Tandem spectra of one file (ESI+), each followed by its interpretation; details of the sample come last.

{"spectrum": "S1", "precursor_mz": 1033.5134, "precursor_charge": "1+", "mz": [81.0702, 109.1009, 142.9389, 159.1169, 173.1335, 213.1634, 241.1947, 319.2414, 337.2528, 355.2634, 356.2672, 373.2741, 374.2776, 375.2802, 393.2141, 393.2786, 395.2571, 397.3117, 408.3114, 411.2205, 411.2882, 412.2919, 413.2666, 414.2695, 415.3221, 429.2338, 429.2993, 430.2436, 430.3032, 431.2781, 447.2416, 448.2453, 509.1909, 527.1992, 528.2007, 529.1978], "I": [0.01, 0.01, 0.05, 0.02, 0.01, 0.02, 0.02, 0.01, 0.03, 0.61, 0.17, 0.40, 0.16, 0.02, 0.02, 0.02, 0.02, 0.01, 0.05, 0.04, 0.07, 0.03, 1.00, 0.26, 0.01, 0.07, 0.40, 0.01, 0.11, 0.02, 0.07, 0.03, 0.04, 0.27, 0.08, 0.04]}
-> Not annotated. Observed at 3.8 min.

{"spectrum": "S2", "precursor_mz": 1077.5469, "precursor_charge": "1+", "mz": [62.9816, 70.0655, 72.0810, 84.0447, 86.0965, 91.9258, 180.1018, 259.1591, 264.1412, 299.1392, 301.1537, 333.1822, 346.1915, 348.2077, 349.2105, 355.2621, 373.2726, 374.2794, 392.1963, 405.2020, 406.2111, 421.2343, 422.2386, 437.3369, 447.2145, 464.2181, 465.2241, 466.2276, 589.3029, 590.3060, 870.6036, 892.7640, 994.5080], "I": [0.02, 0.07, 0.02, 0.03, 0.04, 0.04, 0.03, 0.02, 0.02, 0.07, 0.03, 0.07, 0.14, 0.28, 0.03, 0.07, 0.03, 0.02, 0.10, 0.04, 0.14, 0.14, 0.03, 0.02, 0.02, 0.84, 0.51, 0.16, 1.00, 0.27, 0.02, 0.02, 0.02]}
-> No annotation. Observed at 3.8 min.

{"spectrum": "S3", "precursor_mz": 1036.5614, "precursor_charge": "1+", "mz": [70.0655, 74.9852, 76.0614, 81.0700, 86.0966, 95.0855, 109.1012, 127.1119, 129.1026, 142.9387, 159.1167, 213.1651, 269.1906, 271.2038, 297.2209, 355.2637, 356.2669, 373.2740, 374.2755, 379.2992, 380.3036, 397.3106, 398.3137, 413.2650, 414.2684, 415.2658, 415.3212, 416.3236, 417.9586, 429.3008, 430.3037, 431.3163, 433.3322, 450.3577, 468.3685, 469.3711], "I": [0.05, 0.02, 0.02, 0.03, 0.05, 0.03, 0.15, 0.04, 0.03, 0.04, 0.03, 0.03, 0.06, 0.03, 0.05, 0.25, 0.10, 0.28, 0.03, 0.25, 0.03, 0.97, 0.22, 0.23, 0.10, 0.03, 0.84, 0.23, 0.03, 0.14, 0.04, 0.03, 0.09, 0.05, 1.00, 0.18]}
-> No annotation. Observed at 3.8 min.

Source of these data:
Sample origin: Mus musculus
Mass spectrometer: Q Exactive
Preparation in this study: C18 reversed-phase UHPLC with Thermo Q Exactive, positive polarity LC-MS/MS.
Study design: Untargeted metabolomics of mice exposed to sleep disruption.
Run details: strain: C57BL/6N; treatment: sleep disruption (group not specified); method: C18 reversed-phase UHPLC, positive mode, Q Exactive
Dataset: ONR MouseStudy
